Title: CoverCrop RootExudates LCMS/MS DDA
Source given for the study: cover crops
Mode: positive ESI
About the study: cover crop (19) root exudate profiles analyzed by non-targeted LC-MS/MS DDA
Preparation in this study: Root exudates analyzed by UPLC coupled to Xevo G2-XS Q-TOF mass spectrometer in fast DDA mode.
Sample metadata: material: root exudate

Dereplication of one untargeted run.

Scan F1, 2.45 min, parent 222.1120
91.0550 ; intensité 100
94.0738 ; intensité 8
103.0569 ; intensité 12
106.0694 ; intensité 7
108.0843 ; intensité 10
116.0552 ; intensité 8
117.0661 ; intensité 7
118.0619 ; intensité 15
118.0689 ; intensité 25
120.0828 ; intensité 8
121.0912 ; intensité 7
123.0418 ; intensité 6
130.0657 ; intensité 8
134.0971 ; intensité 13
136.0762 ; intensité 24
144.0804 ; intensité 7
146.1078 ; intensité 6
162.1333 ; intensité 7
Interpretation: Composition C12H16NO3+; not identified further.
Annotated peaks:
  m/z 144.0804 C10H10N+ loss of C2H6O3
  m/z 136.0762 C8H10NO+ loss of C4H6O2
  m/z 134.0971 C9H12N+ loss of C3H4O3
  m/z 130.0657 C9H8N+ loss of C3H8O3
  m/z 91.0550 C7H7+

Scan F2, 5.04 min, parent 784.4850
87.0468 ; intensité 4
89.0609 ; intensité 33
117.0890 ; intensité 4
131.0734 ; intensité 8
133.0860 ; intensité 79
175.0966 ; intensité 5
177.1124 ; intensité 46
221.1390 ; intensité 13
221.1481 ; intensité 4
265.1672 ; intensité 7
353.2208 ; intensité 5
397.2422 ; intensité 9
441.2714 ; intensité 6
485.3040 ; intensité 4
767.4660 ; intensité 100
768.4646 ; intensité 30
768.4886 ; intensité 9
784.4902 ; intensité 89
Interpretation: Composition C34H74NO18+; not identified further.
Annotated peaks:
  m/z 784.4902 C34H74NO18+ (precursor)
  m/z 768.4646 C33H70NO18+ loss of CH4
  m/z 767.4660 C34H71O18+ loss of NH3
  m/z 397.2422 C18H37O9+
  m/z 221.1390 C10H21O5+
  m/z 177.1124 C8H17O4+
  m/z 175.0966 C8H15O4+
  m/z 133.0860 C6H13O3+
  m/z 89.0609 C4H9O2+

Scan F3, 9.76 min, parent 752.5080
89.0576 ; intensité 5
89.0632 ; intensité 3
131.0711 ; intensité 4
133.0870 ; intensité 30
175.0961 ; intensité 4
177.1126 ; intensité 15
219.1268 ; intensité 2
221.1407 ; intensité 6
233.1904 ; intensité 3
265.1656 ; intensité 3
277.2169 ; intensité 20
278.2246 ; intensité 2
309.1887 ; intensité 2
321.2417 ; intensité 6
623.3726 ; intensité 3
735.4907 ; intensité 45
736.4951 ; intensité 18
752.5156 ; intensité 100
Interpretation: C38H74NO13+; most likely C38H70O13 as [M+NH4]+. No structure assigned.
Annotated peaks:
  m/z 752.5156 C38H74NO13+ (precursor)
  m/z 735.4907 C38H71O13+ loss of NH3
  m/z 321.2417 C20H33O3+
  m/z 309.1887 C14H29O7+
  m/z 277.2169 C18H29O2+
  m/z 265.1656 C12H25O6+
  m/z 233.1904 C16H25O+
  m/z 177.1126 C8H17O4+
  m/z 175.0961 C8H15O4+
  m/z 133.0870 C6H13O3+
  m/z 131.0711 C6H11O3+
Structure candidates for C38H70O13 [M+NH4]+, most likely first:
  0.48 CC(C)(C)CC(C)(C)c1ccc(OCCOCCOCCOCCOCCOCCOCCOCCOCCOCCOCCOCCO)cc1
  0.07 CCCCCCCCc1ccc(OCCOCCOCCOCCOCCOCCOCCOCCOCCOCCOCCOCCO)cc1
  0.45 something else

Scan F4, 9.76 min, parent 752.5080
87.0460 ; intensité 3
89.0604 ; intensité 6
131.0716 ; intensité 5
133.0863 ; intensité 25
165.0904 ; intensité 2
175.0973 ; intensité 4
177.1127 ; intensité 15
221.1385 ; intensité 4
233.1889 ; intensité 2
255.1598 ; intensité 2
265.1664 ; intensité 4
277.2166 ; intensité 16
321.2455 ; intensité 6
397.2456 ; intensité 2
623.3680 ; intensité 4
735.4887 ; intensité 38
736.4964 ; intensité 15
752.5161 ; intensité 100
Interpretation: C38H74NO13+; most likely C38H70O13 as [M+NH4]+. No structure assigned.
Annotated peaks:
  m/z 752.5161 C38H74NO13+ (precursor)
  m/z 735.4887 C38H71O13+ loss of NH3
  m/z 623.3680 C30H55O13+
  m/z 277.2166 C18H29O2+
  m/z 265.1664 C12H25O6+
  m/z 255.1598 C14H23O4+
  m/z 233.1889 C16H25O+
  m/z 221.1385 C10H21O5+
  m/z 177.1127 C8H17O4+
  m/z 175.0973 C8H15O4+
  m/z 165.0904 C10H13O2+
  m/z 133.0863 C6H13O3+
  m/z 131.0716 C6H11O3+
  m/z 89.0604 C4H9O2+
Structure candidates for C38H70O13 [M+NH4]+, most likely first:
  0.48 CC(C)(C)CC(C)(C)c1ccc(OCCOCCOCCOCCOCCOCCOCCOCCOCCOCCOCCOCCO)cc1
  0.07 CCCCCCCCc1ccc(OCCOCCOCCOCCOCCOCCOCCOCCOCCOCCOCCOCCO)cc1
  0.45 something else
